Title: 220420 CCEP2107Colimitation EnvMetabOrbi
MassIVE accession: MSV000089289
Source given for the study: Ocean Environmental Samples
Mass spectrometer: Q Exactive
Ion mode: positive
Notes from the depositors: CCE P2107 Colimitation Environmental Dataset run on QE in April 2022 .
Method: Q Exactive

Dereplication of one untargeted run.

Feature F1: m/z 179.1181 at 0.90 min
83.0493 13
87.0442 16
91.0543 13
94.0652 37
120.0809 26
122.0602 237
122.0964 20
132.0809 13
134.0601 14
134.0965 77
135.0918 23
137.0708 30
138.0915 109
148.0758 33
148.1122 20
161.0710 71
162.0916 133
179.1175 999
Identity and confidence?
The ion is C10H15N2O+.

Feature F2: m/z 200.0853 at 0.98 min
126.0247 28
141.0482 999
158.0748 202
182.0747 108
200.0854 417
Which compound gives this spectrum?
Ion C8H14N3OS+, likely [M+H]+ of C8H13N3OS; structure open.
Structure candidates for C8H13N3OS [M+H]+, most likely first: 0.10 N-[2-(2-methylsulfanyl-1H-imidazol-5-yl)ethyl]acetamide, CSc1ncc(CCNC(C)=O)[nH]1; 0.90 other

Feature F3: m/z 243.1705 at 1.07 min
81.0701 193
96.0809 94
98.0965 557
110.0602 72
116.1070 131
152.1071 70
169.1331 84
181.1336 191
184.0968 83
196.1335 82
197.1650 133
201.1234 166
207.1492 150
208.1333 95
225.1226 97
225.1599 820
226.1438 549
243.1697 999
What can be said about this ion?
The ion is C12H23N2O3+.

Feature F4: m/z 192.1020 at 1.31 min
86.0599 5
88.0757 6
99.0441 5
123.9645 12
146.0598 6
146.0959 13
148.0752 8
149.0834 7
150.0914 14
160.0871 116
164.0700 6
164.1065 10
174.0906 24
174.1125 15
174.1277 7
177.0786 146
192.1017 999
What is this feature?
The ion is C11H14NO2+.

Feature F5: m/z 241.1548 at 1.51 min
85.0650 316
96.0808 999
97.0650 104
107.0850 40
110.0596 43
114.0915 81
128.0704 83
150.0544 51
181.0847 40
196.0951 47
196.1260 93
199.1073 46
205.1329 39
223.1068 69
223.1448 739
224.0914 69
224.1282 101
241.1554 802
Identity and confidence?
The ion is C12H21N2O3+.

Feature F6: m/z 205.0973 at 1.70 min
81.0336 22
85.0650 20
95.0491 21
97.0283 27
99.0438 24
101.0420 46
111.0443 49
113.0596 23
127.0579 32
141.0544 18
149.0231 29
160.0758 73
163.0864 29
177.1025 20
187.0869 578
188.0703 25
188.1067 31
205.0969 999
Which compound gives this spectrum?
The ion is C11H13N2O2+.

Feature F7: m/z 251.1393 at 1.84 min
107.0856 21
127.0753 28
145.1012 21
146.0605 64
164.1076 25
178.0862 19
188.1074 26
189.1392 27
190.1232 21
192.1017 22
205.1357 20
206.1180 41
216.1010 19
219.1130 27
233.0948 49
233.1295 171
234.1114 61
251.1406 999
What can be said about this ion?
The ion is C13H19N2O3+.

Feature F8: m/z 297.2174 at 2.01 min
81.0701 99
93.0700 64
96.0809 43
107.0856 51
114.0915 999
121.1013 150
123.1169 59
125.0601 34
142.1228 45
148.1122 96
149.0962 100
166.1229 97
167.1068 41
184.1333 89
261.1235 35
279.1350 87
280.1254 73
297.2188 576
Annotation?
Formula only (level 4): C16H28N2O3, [M+H]+.

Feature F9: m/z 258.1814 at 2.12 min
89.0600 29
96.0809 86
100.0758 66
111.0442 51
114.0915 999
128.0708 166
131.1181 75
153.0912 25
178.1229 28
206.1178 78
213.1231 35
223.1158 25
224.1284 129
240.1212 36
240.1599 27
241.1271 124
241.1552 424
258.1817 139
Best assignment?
The ion is C12H24N3O3+. Class: Fatty Acyls.

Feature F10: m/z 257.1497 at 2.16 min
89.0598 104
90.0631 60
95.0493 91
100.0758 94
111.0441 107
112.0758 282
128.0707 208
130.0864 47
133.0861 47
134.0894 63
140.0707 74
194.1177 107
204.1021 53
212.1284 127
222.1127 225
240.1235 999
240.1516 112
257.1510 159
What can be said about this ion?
The ion is C12H21N2O4+.

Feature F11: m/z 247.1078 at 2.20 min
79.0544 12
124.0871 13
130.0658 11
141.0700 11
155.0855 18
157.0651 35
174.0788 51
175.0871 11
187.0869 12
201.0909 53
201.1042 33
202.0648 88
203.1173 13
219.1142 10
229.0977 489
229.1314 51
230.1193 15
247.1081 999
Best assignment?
Ion C13H15N2O3+, likely [M+H]+ of C13H14N2O3; structure open.

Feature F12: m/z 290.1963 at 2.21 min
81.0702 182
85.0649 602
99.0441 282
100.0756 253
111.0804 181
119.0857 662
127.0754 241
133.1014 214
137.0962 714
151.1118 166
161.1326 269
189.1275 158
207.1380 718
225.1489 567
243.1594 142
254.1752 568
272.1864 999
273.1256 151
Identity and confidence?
The ion is C14H28NO5+.

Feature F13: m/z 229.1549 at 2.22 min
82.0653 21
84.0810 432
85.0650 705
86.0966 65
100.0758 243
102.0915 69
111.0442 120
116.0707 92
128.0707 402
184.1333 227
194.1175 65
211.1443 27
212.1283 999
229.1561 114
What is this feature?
The ion is C11H21N2O3+.

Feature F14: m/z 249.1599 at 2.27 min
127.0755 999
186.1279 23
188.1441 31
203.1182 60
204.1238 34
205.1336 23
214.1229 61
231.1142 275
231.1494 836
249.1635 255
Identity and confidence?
The ion is C14H21N2O2+.

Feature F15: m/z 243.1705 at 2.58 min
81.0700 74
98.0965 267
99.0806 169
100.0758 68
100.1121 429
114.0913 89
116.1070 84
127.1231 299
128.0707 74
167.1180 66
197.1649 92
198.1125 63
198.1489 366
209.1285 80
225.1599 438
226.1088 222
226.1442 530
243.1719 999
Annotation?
Ion C12H23N2O3+, likely [M+H]+ of C12H22N2O3; structure open.

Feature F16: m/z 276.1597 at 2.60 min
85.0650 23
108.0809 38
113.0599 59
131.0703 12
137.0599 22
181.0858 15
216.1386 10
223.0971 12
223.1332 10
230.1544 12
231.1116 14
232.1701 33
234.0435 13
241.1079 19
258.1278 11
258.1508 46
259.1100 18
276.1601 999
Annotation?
The ion is C16H22NO3+.

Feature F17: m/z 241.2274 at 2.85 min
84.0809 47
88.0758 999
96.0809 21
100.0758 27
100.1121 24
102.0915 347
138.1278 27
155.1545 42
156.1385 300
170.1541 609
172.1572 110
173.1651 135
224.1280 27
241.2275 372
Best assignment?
The ion is C14H29N2O+.

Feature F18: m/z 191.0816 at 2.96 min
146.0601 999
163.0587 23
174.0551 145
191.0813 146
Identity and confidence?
The ion is C10H11N2O2+.

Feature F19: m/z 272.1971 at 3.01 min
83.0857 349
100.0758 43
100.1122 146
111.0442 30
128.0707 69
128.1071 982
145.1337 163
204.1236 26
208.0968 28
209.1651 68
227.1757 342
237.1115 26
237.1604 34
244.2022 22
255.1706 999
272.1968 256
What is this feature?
The ion is C13H26N3O3+. Class: Carboxylic acids and derivatives.

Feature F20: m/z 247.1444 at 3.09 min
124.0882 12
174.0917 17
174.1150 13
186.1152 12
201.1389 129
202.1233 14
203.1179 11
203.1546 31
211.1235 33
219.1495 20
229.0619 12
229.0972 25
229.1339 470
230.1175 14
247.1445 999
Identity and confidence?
The ion is C14H19N2O2+.

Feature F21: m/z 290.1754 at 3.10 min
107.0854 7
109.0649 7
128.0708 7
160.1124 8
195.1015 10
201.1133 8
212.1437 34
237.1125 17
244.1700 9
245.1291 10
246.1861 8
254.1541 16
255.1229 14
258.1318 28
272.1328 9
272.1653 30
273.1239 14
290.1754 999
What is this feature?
The ion is C17H24NO3+.

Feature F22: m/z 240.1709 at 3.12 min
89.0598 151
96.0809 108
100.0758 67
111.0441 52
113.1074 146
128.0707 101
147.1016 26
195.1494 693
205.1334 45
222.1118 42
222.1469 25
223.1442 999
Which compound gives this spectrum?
The ion is C12H22N3O2+.
Structure candidates for C12H21N3O2 [M+H]+, most likely first: 0.15 N#CCCCCCNC(=O)CCCCC(N)=O (in silico); 0.85 other

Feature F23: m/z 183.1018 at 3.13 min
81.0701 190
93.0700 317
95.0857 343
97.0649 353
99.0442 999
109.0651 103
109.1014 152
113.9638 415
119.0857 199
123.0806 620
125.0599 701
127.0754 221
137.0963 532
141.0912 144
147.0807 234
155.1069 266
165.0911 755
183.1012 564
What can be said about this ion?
The ion is C10H15O3+.

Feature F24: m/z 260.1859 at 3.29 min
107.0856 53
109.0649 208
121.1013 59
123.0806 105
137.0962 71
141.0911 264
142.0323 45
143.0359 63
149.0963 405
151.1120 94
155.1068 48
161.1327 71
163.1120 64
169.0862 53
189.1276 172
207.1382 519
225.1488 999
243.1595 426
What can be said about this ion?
Ion C13H26NO4+, likely [M+NH4]+ of C13H22O4; structure open.

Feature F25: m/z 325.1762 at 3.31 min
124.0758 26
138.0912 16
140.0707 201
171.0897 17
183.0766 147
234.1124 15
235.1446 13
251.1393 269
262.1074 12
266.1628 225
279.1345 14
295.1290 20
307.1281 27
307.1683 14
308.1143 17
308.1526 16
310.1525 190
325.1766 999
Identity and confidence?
Ion formula probably C16H25N2O5+.

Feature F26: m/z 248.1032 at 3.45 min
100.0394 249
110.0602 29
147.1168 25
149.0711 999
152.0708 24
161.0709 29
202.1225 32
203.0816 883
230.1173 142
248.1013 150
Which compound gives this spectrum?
Ion C12H14N3O3+, likely [M+H]+ of C12H13N3O3; structure open.

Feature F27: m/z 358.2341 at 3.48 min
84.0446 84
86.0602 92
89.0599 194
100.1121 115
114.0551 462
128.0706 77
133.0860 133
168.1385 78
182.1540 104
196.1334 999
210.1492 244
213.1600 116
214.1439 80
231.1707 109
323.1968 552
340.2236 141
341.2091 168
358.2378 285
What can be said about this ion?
Ion C17H32N3O5+, likely [M+H]+ of C17H31N3O5; structure open.

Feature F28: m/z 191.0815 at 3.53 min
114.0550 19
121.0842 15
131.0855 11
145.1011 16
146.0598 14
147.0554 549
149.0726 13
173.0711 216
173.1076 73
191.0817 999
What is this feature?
Ion C10H11N2O2+, likely [M+H]+ of C10H10N2O2; structure open.
Structure candidates for C10H10N2O2 [M+H]+, most likely first: 0.10 3-(2-Hydroxyethyl)quinazolin-4(3H)-one, O=c1c2ccccc2ncn1CCO; 0.05 2-[(1S)-1-hydroxyethyl]-1H-quinazolin-4-one, CC(O)c1nc(O)c2ccccc2n1; 0.85 other

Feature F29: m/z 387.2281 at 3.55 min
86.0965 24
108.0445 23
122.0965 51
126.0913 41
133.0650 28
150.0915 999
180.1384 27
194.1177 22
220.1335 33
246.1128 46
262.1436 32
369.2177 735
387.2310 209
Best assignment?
Ion C22H31N2O4+, likely [M+H]+ of C22H30N2O4; structure open.
